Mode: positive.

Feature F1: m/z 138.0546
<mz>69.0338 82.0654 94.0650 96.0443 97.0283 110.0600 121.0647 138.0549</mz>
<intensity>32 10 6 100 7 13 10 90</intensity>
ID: Composition C7H8NO2+; not identified further. Possibly formed in the source. RT 0.2 min.
Peak assignments: 138.0549 C7H8NO2+ precursor | 110.0600 C6H8NO+ (CO lost) | 97.0283 C5H5O2+ (C2H3N lost) | 96.0443 C5H6NO+ (C2H2O lost) | 94.0650 C6H8N+ (CO2 lost) | 82.0654 C5H8N+ (C2O2 lost) | 69.0338 C4H5O+ (C3H3NO lost)

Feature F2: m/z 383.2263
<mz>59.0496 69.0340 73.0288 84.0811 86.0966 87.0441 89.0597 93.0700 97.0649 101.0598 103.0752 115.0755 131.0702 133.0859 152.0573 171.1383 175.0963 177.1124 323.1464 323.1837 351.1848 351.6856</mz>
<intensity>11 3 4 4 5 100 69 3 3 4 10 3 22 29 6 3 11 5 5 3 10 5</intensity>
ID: C17H35O9+; most likely C17H34O9 as [M+H]+. No structure assigned. RT 3.5 min.
Peak assignments: 177.1124 C8H17O4+ | 175.0963 C8H15O4+ | 131.0702 C6H11O3+ | 103.0752 C5H11O2+ | 89.0597 C4H9O2+ | 87.0441 C4H7O2+ | 59.0496 C3H7O+
Ranked candidates for C17H34O9 [M+H]+: COCCOCCOCCOCCOCCOCCOCCC(=O)OC 13% | 2-methoxy-1,4,7,10,13,16,19,22-octaoxacyclotetracosane, COC1COCCOCCOCCOCCOCCOCCOCCO1 6% | other 81%

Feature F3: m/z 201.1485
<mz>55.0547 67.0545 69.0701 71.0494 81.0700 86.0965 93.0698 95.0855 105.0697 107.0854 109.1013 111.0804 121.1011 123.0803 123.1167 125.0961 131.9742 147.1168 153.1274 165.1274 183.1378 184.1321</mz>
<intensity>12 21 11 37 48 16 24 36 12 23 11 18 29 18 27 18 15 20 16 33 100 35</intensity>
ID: Precursor ion composition C11H21O3+; no structure assigned. RT 3.1 min.
Peak assignments: 183.1378 C11H19O2+ (H2O lost) | 165.1274 C11H17O+ (2 H2O lost) | 153.1274 C10H17O+ (CH4O2 lost) | 147.1168 C11H15+ (3 H2O lost) | 125.0961 C8H13O+ (C3H8O2 lost) | 123.1167 C9H15+ (C2H6O3 lost) | 123.0803 C8H11O+ (C3H10O2 lost) | 111.0804 C7H11O+ (C4H10O2 lost) | 109.1013 C8H13+ (C3H8O3 lost) | 107.0854 C8H11+ (C3H10O3 lost) | 105.0697 C8H9+ (C3H12O3 lost) | 95.0855 C7H11+ | 93.0698 C7H9+ | 81.0700 C6H9+ | 71.0494 C4H7O+ | 69.0701 C5H9+ | 67.0545 C5H7+ | 55.0547 C4H7+

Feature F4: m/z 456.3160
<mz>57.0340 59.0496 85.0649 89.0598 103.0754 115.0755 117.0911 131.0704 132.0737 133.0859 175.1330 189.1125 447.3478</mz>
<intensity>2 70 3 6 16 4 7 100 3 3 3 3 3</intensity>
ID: C21H46NO9+; most likely C21H42O9 as [M+NH4]+. No structure assigned. Likely class: Organooxygen compounds. RT 4.2 min.
Peak assignments: 131.0704 C6H11O3+ | 117.0911 C6H13O2+ | 115.0755 C6H11O2+ | 103.0754 C5H11O2+ | 89.0598 C4H9O2+ | 59.0496 C3H7O+
Ranked candidates for C21H42O9 [M+NH4]+: CC(O)COC(C)COC(C)COC(C)COC(C)COC(C)COC(C)C(=O)O (in silico) 15% | CC(O)COC(C)COC(C)COC(C)COC(C)COC(C)COCCC(=O)O 5% | other 80%

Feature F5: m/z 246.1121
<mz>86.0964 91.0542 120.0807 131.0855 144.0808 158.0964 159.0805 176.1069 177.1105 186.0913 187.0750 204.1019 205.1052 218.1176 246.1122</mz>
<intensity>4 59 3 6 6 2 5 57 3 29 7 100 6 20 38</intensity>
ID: Composition C14H16NO3+; not identified further. RT 3.0 min.
Peak assignments: 246.1122 C14H16NO3+ precursor | 218.1176 C13H16NO2+ (CO lost) | 204.1019 C12H14NO2+ (C2H2O lost) | 187.0750 C12H11O2+ (C2H5NO lost) | 186.0913 C12H12NO+ (C2H4O2 lost) | 176.1069 C11H14NO+ (C3H2O2 lost) | 159.0805 C11H11O+ (C3H5NO2 lost) | 144.0808 C10H10N+ | 131.0855 C10H11+ | 91.0542 C7H7+

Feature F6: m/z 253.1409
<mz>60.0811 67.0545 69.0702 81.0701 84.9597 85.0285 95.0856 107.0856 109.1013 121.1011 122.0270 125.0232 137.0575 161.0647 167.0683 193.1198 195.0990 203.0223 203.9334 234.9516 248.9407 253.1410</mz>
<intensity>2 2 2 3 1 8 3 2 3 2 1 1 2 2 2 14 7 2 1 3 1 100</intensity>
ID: C12H22NaO4+; most likely C12H22O4 as [M+Na]+. No structure assigned. RT 3.7 min.
Peak assignments: 253.1410 C12H22NaO4+ precursor | 195.0990 C9H16NaO3+ (C3H6O lost) | 193.1198 C10H18NaO2+ (C2H4O2 lost) | 167.0683 C7H12NaO3+ (C5H10O lost) | 137.0575 C6H10NaO2+ | 109.1013 C8H13+ | 107.0856 C8H11+ | 95.0856 C7H11+ | 85.0285 C4H5O2+ | 81.0701 C6H9+ | 69.0702 C5H9+ | 67.0545 C5H7+

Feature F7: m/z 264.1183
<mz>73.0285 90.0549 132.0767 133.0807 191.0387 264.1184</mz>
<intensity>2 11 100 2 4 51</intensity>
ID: C9H18N3O6+; most likely C9H17N3O6 as [M+H]+. No structure assigned. Likely class: Carboxylic acids and derivatives. RT 0.3 min.
Peak assignments: 264.1184 C9H18N3O6+ precursor | 132.0767 C4H10N3O2+ | 90.0549 C3H8NO2+
Ranked candidates for C9H17N3O6 [M+H]+: Creatine riboside, CN(CC(=O)O)C(N)=NC1OC(CO)C(O)C1O 50% | CN(CC(=O)OC1OCC(O)C(O)C1O)C(=N)N (in silico) 3% | other 47%

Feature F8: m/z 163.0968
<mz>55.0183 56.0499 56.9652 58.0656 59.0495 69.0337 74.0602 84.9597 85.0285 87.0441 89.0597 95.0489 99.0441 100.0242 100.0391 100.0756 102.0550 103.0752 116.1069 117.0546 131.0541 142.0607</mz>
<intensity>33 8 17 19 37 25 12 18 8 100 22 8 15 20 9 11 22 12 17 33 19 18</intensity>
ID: C7H15O4+; most likely C7H14O4 as [M+H]+. No structure assigned. RT 0.5 min.
Peak assignments: 117.0546 C5H9O3+ (C2H6O lost) | 103.0752 C5H11O2+ (C2H4O2 lost) | 99.0441 C5H7O2+ (C2H8O2 lost) | 95.0489 C6H7O+ (CH8O3 lost) | 89.0597 C4H9O2+ (C3H6O2 lost) | 87.0441 C4H7O2+ (C3H8O2 lost) | 85.0285 C4H5O2+ (C3H10O2 lost) | 69.0337 C4H5O+ (C3H10O3 lost) | 59.0495 C3H7O+ | 55.0183 C3H3O+

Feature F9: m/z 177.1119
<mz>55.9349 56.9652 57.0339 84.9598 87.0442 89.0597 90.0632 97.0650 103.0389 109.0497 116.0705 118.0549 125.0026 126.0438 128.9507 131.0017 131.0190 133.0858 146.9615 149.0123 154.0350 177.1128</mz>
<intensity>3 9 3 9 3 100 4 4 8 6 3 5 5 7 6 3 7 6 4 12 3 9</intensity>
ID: Composition C8H17O4+; not identified further. Possibly formed in the source. RT 0.5 min.
Peak assignments: 177.1128 C8H17O4+ precursor | 109.0497 C3H9O4+ (C5H8 lost) | 103.0389 C4H7O3+ (C4H10O lost) | 89.0597 C4H9O2+ (C4H8O2 lost)

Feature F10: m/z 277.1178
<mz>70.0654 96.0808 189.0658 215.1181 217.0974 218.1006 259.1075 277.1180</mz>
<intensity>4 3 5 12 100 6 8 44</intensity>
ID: C14H17N2O4+; most likely C14H16N2O4 as [M+H]+. No structure assigned. RT 2.3 min.
Peak assignments: 277.1180 C14H17N2O4+ precursor | 259.1075 C14H15N2O3+ (H2O lost) | 217.0974 C12H13N2O2+ (C2H4O2 lost) | 215.1181 C13H15N2O+ (CH2O3 lost) | 189.0658 C10H9N2O2+ (C4H8O2 lost)
Ranked candidates for C14H16N2O4 [M+H]+: O=C(O)CC1Nc2c(O)cccc2C(=O)N2CCCC12 (in silico) 14% | other 86%

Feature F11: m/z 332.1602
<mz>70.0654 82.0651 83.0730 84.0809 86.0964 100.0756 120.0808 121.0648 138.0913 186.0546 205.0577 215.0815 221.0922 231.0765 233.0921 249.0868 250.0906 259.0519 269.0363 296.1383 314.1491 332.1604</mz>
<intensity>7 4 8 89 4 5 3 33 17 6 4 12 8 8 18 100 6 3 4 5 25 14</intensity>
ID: C17H22N3O4+; most likely C17H21N3O4 as [M+H]+. No structure assigned. RT 0.4 min.
Peak assignments: 332.1604 C17H22N3O4+ precursor | 314.1491 C17H20N3O3+ (H2O lost) | 296.1383 C17H18N3O2+ (2 H2O lost) | 249.0868 C12H13N2O4+ (C5H9N lost) | 233.0921 C12H13N2O3+ (C5H9NO lost) | 231.0765 C12H11N2O3+ | 221.0922 C11H13N2O3+ | 215.0815 C12H11N2O2+ | 186.0546 C11H8NO2+ | 138.0913 C8H12NO+ | 121.0648 C8H9O+ | 100.0756 C5H10NO+ | 84.0809 C5H10N+ | 70.0654 C4H8N+

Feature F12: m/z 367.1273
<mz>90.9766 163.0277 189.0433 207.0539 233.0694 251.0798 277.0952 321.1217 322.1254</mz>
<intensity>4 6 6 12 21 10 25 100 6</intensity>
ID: No confident match or formula. RT 1.5 min.

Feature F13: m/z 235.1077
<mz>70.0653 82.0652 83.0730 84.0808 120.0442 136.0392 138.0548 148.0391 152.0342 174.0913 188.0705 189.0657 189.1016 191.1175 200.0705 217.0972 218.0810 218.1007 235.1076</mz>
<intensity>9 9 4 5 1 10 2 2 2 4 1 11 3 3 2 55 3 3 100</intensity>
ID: C12H15N2O3+; most likely C12H14N2O3 as [M+H]+. No structure assigned. RT 1.6 min.
Peak assignments: 235.1076 C12H15N2O3+ precursor | 218.0810 C12H12NO3+ (NH3 lost) | 217.0972 C12H13N2O2+ (H2O lost) | 191.1175 C11H15N2O+ (CO2 lost) | 189.1016 C11H13N2O+ (CH2O2 lost) | 189.0657 C10H9N2O2+ (C2H6O lost) | 174.0913 C11H12NO+ (CH3NO2 lost) | 152.0342 C7H6NO3+ (C5H9N lost) | 136.0392 C7H6NO2+ (C5H9NO lost) | 84.0808 C5H10N+ | 82.0652 C5H8N+ | 70.0653 C4H8N+
Ranked candidates for C12H14N2O3 [M+H]+: Kleboxymycin, O=C1c2cccc(O)c2NC(O)C2CCCN12 44% | O=C1c2cc(O)ccc2NC(O)C2CCCN12 (in silico) 5% | other 51%

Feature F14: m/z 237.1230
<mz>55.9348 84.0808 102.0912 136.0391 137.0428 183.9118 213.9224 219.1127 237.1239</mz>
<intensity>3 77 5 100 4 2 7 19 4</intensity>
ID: C12H17N2O3+; most likely C12H16N2O3 as [M+H]+. No structure assigned. RT 1.4 min.
Peak assignments: 237.1239 C12H17N2O3+ precursor | 219.1127 C12H15N2O2+ (H2O lost) | 136.0391 C7H6NO2+ | 102.0912 C5H12NO+ | 84.0808 C5H10N+

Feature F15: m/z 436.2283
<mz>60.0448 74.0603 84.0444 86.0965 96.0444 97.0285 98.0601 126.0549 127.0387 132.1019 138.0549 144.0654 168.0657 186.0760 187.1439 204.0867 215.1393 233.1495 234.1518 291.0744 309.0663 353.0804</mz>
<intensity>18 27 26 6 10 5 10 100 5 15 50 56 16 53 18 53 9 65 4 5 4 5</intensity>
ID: C18H34N3O9+; most likely C18H33N3O9 as [M+H]+. No structure assigned. Likely class: Organooxygen compounds. RT 0.6 min.
Peak assignments: 233.1495 C10H21N2O4+ | 215.1393 C10H19N2O3+ | 204.0867 C8H14NO5+ | 187.1439 C9H19N2O2+ | 186.0760 C8H12NO4+ | 168.0657 C8H10NO3+ | 144.0654 C6H10NO3+ | 138.0549 C7H8NO2+ | 132.1019 C6H14NO2+ | 127.0387 C6H7O3+ | 126.0549 C6H8NO2+ | 98.0601 C5H8NO+ | 97.0285 C5H5O2+ | 96.0444 C5H6NO+ | 86.0965 C5H12N+ | 84.0444 C4H6NO+ | 74.0603 C3H8NO+ | 60.0448 C2H6NO+
Ranked candidates for C18H33N3O9 [M+H]+: CC(=O)NC1C(OC(C)C(N)C(=O)NC(CC(C)C)C(=O)O)OC(CO)C(O)C1O (in silico) 10% | CCC(C)C(NC(=O)C(N)C(C)OC1OC(CO)C(O)C(O)C1NC(C)=O)C(=O)O (in silico) 6% | other 84%

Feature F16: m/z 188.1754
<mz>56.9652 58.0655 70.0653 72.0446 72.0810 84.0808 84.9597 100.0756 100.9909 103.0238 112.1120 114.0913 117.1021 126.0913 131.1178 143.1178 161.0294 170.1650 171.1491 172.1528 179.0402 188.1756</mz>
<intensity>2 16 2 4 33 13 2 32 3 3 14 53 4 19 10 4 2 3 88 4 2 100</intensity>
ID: [M+H]+ of C9H21N3O: N8-Acetylspermidine, CC(=O)NCCCCNCCCN. RT 0.3 min.
Peak assignments: 188.1756 C9H22N3O+ precursor | 171.1491 C9H19N2O+ (NH3 lost) | 143.1178 C7H15N2O+ (C2H7N lost) | 131.1178 C6H15N2O+ from *NCCCCNC(C)=O | 117.1021 C5H13N2O+ (C4H9N lost) | 114.0913 C6H12NO+ from *CCCCNC(C)=O | 112.1120 C7H14N+ (C2H8N2O lost) | 100.0756 C5H10NO+ from *CCCNC(C)=O | 84.0808 C5H10N+ | 72.0810 C4H10N+ | 72.0446 C3H6NO+ | 58.0655 C3H8N+
Ranked candidates for C9H21N3O [M+H]+: N8-Acetylspermidine, CC(=O)NCCCCNCCCN 95% | other 5%

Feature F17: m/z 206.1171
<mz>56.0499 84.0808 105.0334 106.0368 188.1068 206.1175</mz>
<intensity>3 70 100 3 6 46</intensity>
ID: C12H16NO2+; most likely C12H15NO2 as [M+H]+. No structure assigned. RT 2.9 min.
Peak assignments: 206.1175 C12H16NO2+ precursor | 188.1068 C12H14NO+ (H2O lost) | 105.0334 C7H5O+ | 84.0808 C5H10N+
Ranked candidates for C12H15NO2 [M+H]+: [2-(hydroxymethyl)pyrrolidin-1-yl]-phenylmethanone, O=C(c1ccccc1)N1CCCC1CO 18% | other 82%

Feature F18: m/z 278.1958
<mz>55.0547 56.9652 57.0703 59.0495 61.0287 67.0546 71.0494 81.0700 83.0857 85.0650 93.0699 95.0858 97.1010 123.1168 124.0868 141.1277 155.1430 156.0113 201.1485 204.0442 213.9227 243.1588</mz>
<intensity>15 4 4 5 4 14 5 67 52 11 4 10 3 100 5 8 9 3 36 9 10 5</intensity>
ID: C13H28NO5+; most likely C13H24O5 as [M+NH4]+. No structure assigned. RT 4.3 min.
Peak assignments: 243.1588 C13H23O4+ (H2O + NH3 lost) | 201.1485 C11H21O3+ (C2H7NO2 lost) | 155.1430 C10H19O+ | 141.1277 C9H17O+ | 123.1168 C9H15+ | 95.0858 C7H11+ | 85.0650 C5H9O+ | 83.0857 C6H11+ | 81.0700 C6H9+ | 71.0494 C4H7O+ | 67.0546 C5H7+ | 61.0287 C2H5O2+ | 59.0495 C3H7O+ | 57.0703 C4H9+ | 55.0547 C4H7+

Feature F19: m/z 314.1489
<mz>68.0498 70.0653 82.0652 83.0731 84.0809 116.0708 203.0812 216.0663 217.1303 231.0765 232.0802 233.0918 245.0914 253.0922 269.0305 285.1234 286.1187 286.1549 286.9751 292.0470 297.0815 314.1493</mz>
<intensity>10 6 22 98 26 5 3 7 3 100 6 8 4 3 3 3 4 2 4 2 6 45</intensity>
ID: Tentative composition C17H20N3O3+. RT 0.4 min.
Peak assignments: 314.1493 C17H20N3O3+ precursor | 286.1187 C15H16N3O3+ (C2H4 lost) | 245.0914 C13H13N2O3+ (C4H7N lost) | 233.0918 C12H13N2O3+ (C5H7N lost) | 231.0765 C12H11N2O3+ (C5H9N lost) | 216.0663 C12H10NO3+ (C5H10N2 lost) | 116.0708 C5H10NO2+ | 84.0809 C5H10N+ | 82.0652 C5H8N+ | 70.0653 C4H8N+ | 68.0498 C4H6N+

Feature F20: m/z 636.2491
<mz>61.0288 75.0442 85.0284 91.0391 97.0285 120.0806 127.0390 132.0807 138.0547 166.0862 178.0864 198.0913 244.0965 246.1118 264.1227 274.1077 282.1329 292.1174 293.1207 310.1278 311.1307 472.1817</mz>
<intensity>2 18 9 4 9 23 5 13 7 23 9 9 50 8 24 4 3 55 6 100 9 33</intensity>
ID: Composition C27H42NO16+; not identified further. Likely class: Organooxygen compounds. RT 0.5 min.
Peak assignments: 472.1817 C21H30NO11+ | 310.1278 C15H20NO6+ | 292.1174 C15H18NO5+ | 274.1077 C15H16NO4+ | 264.1227 C14H18NO4+ | 246.1118 C14H16NO3+ | 244.0965 C14H14NO3+ | 198.0913 C13H12NO+ | 178.0864 C10H12NO2+ | 166.0862 C9H12NO2+ | 138.0547 C7H8NO2+ | 132.0807 C9H10N+ | 127.0390 C6H7O3+ | 120.0806 C8H10N+ | 97.0285 C5H5O2+ | 85.0284 C4H5O2+ | 75.0442 C3H7O2+

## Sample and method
Organism or sample type: Homo sapiens
Acquired on: Q Exactive
Study design: Untargeted metabolomics of stool from healthy participants, part of a study of eating behavior development.
Clinical group: healthy
Extract: ethanol-water (9:1)
Method: C18 RP-UHPLC, Q Exactive, positive mode
Material: stool
Dataset: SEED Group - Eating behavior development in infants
